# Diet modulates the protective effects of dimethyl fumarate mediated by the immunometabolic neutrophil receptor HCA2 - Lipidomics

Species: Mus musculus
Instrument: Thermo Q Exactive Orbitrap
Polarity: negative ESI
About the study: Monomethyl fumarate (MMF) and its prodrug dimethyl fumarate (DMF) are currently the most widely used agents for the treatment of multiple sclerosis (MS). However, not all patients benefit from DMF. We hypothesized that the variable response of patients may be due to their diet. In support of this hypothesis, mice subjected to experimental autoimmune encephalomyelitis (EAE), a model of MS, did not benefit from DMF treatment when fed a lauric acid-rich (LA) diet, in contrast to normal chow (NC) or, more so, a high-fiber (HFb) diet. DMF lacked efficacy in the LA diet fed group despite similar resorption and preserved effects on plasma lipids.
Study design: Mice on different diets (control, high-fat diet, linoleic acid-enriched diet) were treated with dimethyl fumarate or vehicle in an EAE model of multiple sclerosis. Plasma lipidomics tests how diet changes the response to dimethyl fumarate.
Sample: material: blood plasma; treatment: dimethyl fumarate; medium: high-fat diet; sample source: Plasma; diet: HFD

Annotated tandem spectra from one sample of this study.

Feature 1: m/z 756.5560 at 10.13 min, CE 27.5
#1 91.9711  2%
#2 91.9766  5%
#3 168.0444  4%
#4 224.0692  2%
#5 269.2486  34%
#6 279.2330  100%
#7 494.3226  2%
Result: The ion is C42H79NO8P-. (p = 0.99).
Peak formulas, by exact mass: m/z 168.0444 C4H11NO4P-; m/z 269.2486 C17H33O2-; m/z 279.2330 C18H31O2-

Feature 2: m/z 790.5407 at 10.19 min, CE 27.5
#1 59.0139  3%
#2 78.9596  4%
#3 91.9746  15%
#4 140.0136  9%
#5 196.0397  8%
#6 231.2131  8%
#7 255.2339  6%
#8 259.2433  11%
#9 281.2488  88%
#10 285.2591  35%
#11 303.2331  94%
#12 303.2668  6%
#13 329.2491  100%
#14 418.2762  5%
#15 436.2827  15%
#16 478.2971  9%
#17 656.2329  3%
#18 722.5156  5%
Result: Level 3: PE 18:1_22:5 | C45H78NO8P | [M-H]-.
Peak formulas, by exact mass: m/z 78.9596 O3P-; m/z 231.2131 C17H27-; m/z 255.2339 C16H31O2-; m/z 259.2433 C19H31-; m/z 281.2488 C18H33O2-; m/z 285.2591 C21H33-; m/z 303.2331 C20H31O2-; m/z 329.2491 C22H33O2-; m/z 436.2827 C21H43NO6P-; m/z 478.2971 C23H45NO7P-; m/z 722.5156 C41H73NO7P- (loss of C4H4O)

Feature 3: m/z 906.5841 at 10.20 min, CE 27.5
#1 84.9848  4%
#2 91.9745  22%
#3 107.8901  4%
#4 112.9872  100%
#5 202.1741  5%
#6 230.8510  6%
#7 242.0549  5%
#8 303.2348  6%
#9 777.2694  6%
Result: The ion is C48H86NNaO11P-. This ion alone may not settle the call. (p = 0.98).
Peak formulas, by exact mass: m/z 303.2348 C20H31O2-

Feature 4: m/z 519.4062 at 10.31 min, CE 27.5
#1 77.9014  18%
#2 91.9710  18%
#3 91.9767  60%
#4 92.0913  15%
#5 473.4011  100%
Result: The ion is C32H55O5-. (p = 0.92).
Peak formulas, by exact mass: m/z 473.4011 C31H53O3- (loss of CH2O2)

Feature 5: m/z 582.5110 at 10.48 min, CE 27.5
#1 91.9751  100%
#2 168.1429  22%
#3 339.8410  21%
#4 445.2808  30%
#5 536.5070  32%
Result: The ion is C35H68NO5-. Likely class: Sphingolipids. (p = 0.92).
Peak formulas, by exact mass: m/z 536.5070 C34H66NO3- (loss of CH2O2)

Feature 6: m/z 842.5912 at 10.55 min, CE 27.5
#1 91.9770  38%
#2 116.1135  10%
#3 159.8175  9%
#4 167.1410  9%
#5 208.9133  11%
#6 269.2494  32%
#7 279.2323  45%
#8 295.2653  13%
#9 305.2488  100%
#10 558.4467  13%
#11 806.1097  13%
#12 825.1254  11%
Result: The ion is C46H85NO10P-. (p = 0.97).
Peak formulas, by exact mass: m/z 269.2494 C17H33O2-; m/z 279.2323 C18H31O2-; m/z 295.2653 C19H35O2-; m/z 305.2488 C20H33O2-

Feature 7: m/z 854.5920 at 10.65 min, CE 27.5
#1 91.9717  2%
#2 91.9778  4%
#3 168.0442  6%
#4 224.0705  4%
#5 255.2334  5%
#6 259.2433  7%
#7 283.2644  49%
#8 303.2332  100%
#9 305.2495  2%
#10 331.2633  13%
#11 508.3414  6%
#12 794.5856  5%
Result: The ion is C47H85NO10P-. (p = 0.99).
Peak formulas, by exact mass: m/z 168.0442 C4H11NO4P-; m/z 255.2334 C16H31O2-; m/z 259.2433 C19H31-; m/z 283.2644 C18H35O2-; m/z 303.2332 C20H31O2-; m/z 331.2633 C22H35O2-; m/z 508.3414 C25H51NO7P-

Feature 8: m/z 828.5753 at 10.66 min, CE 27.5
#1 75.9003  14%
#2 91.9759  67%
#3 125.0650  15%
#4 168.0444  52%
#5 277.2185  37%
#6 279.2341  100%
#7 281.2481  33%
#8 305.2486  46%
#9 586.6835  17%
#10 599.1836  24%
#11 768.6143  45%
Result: The ion is C45H83NO10P-. Likely class: Glycerophospholipids. (p = 0.97).
Peak formulas, by exact mass: m/z 168.0444 C4H11NO4P-; m/z 277.2185 C18H29O2-; m/z 279.2341 C18H31O2-; m/z 281.2481 C18H33O2-; m/z 305.2486 C20H33O2-

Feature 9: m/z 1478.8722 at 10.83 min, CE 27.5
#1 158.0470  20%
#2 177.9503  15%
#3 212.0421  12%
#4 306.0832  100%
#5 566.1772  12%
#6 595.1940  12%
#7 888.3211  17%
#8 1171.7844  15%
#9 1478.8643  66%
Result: No annotation.

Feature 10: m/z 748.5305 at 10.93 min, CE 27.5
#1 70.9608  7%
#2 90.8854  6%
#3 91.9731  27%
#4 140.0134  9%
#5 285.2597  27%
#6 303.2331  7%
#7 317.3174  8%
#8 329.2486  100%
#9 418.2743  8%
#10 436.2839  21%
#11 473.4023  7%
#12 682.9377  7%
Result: Likely formula C43H76NO7P ([M-H]-, ion C43H75NO7P-). (p = 0.94).
Peak formulas, by exact mass: m/z 285.2597 C21H33-; m/z 303.2331 C20H31O2-; m/z 329.2486 C22H33O2-; m/z 418.2743 C21H41NO5P-; m/z 436.2839 C21H43NO6P-; m/z 473.4023 C31H53O3-

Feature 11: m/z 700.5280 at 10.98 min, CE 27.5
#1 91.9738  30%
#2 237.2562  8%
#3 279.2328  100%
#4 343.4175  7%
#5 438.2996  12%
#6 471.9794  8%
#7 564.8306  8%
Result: Likely formula C39H76NO7P ([M-H]-, ion C39H75NO7P-). (p = 0.97).
Peak formulas, by exact mass: m/z 279.2328 C18H31O2-; m/z 438.2996 C21H45NO6P-

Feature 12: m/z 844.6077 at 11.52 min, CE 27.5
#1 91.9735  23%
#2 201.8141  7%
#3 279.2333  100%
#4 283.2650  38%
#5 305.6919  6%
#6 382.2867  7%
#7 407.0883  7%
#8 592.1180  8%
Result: The ion is C46H87NO10P-. Likely class: Glycerophospholipids. (p = 1.00).
Peak formulas, by exact mass: m/z 279.2333 C18H31O2-; m/z 283.2650 C18H35O2-

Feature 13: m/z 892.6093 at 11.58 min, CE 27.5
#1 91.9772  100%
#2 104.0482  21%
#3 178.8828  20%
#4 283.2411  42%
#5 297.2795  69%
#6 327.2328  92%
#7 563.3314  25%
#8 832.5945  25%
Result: Lipid: PC 19:0_22:6 (C49H86NO8P, [M+HCOO]-).
Peak formulas, by exact mass: m/z 297.2795 C19H37O2-

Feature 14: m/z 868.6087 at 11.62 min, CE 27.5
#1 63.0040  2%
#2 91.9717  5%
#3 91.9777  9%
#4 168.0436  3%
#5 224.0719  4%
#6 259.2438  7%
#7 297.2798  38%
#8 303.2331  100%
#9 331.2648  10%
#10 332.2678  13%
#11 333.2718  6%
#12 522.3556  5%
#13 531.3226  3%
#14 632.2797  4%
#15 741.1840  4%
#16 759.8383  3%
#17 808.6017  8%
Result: The ion is C48H87NO10P-. (p = 1.00).
Peak formulas, by exact mass: m/z 259.2438 C19H31-; m/z 297.2798 C19H37O2-; m/z 303.2331 C20H31O2-; m/z 331.2648 C22H35O2-; m/z 522.3556 C26H53NO7P-

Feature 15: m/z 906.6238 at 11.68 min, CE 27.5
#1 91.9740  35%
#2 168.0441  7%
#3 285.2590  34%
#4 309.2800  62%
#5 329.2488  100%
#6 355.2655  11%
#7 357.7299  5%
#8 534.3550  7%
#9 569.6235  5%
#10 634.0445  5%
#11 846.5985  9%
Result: [M+HCOO]- of PC 20:1_22:5, C50H88NO8P (rule-based lipid annotation).
Peak formulas, by exact mass: m/z 168.0441 C4H11NO4P-; m/z 285.2590 C21H33-; m/z 309.2800 C20H37O2-; m/z 329.2488 C22H33O2-; m/z 534.3550 C27H53NO7P-; m/z 846.5985 C49H85NO8P- (loss of C2H4O2)

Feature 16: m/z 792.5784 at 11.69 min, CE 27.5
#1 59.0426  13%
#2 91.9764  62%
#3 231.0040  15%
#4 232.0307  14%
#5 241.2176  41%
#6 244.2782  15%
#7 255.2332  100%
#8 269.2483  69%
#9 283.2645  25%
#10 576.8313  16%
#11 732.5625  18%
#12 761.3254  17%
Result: [M+HCOO]- of PC 33:0, C41H82NO8P (rule-based lipid annotation).
Peak formulas, by exact mass: m/z 241.2176 C15H29O2-; m/z 255.2332 C16H31O2-; m/z 269.2483 C17H33O2-; m/z 283.2645 C18H35O2-

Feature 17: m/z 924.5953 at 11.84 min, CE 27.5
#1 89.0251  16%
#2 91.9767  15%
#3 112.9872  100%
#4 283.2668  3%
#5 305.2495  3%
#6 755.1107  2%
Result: The ion is C48H88NNaO12P-. This ion alone may not settle the call. (p = 0.97).
Peak formulas, by exact mass: m/z 89.0251 C3H5O3-

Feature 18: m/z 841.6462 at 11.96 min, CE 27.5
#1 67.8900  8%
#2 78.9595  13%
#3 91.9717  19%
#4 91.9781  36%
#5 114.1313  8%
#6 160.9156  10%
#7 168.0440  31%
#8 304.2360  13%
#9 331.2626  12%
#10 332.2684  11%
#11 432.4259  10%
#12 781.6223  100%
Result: The ion is C47H90N2O8P-. (p = 0.90).
Peak formulas, by exact mass: m/z 78.9595 O3P-; m/z 168.0440 C4H11NO4P-; m/z 331.2626 C17H35N2O4-; m/z 432.4259 C29H54NO-; m/z 781.6223 C45H86N2O6P- (loss of C2H4O2)

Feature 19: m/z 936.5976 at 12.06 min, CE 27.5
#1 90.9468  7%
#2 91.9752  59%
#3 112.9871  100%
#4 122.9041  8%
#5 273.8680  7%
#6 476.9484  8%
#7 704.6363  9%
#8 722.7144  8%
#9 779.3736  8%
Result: The ion is C49H88NNaO12P-. This ion alone may not settle the call. (p = 0.96)

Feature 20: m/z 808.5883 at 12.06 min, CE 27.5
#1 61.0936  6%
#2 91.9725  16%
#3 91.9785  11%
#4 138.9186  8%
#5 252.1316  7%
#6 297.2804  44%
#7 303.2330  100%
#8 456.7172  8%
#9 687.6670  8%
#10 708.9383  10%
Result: The ion is C46H83NO8P-. This ion alone may not settle the call. (p = 0.90).
Peak formulas, by exact mass: m/z 297.2804 C19H37O2-; m/z 303.2330 C20H31O2-

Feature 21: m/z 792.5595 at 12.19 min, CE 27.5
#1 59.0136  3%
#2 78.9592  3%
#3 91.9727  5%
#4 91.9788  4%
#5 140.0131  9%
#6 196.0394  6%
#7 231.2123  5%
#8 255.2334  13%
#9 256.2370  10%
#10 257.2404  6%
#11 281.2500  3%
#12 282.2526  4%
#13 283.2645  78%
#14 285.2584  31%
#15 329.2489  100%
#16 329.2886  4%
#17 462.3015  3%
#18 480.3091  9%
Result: Likely formula C45H80NO8P ([M-H]-, ion C45H79NO8P-). (p = 0.97).
Peak formulas, by exact mass: m/z 140.0131 C2H7NO4P-; m/z 196.0394 C5H11NO5P-; m/z 231.2123 C17H27-; m/z 255.2334 C16H31O2-; m/z 283.2645 C18H35O2-; m/z 285.2584 C21H33-; m/z 329.2489 C22H33O2-; m/z 480.3091 C23H47NO7P-

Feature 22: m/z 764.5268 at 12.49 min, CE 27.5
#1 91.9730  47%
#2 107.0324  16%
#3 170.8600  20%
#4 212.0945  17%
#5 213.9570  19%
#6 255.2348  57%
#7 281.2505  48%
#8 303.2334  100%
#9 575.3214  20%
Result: Likely formula C43H76NO8P ([M-H]-, ion C43H75NO8P-). (p = 0.97).
Peak formulas, by exact mass: m/z 212.0945 C10H14NO4-; m/z 255.2348 C16H31O2-; m/z 281.2505 C18H33O2-; m/z 303.2334 C20H31O2-

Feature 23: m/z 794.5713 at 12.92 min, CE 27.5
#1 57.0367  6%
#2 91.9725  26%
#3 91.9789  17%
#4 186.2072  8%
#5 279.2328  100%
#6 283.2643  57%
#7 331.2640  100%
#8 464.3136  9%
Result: Likely formula C45H82NO8P ([M-H]-, ion C45H81NO8P-). (p = 0.98).
Peak formulas, by exact mass: m/z 279.2328 C18H31O2-; m/z 283.2643 C18H35O2-; m/z 331.2640 C22H35O2-; m/z 464.3136 C23H47NO6P-

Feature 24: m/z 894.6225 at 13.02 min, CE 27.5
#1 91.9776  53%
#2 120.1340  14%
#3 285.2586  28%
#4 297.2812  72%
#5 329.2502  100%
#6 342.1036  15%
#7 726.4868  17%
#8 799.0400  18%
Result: The ion is C50H89NO10P-. (p = 0.98).
Peak formulas, by exact mass: m/z 285.2586 C21H33-; m/z 297.2812 C19H37O2-; m/z 329.2502 C22H33O2-; m/z 726.4868 C40H71O9P-•

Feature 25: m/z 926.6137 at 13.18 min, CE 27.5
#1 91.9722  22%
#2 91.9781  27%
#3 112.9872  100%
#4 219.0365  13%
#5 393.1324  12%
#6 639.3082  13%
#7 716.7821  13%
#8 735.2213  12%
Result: The ion is C48H90NNaO12P-. This ion alone may not settle the call. (p = 0.96)

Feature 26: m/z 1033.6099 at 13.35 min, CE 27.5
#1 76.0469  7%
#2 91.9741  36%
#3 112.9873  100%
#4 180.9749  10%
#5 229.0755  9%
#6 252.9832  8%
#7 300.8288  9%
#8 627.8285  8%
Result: Unassigned.

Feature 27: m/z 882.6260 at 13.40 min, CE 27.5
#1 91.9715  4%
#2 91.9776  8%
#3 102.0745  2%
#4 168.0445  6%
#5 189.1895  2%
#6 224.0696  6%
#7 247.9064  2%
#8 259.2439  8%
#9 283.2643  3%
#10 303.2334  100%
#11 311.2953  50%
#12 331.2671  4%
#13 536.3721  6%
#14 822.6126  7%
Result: Head-group and chain ions give phosphatidylcholine: PC 20:0_20:4, C48H88NO8P, [M+HCOO]-.
Peak formulas, by exact mass: m/z 168.0445 C4H11NO4P-; m/z 224.0696 C7H15NO5P-; m/z 259.2439 C19H31-; m/z 303.2334 C20H31O2-; m/z 311.2953 C20H39O2-; m/z 536.3721 C27H55NO7P-

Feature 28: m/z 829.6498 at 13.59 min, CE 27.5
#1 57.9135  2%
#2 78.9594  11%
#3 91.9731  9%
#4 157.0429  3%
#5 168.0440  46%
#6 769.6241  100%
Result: Lipid SM 40:2;O2 (C45H89N2O6P, [M+HCOO]-); chains and positions are not fixed. (p = 0.90).
Peak formulas, by exact mass: m/z 78.9594 O3P-; m/z 168.0440 C4H11NO4P-; m/z 769.6241 C44H86N2O6P- (loss of C2H4O2)

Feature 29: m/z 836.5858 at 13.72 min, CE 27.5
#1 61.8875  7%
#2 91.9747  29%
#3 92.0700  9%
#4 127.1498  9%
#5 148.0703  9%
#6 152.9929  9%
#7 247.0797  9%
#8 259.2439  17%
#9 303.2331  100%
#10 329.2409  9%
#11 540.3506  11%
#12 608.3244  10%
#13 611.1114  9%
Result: Unknown.
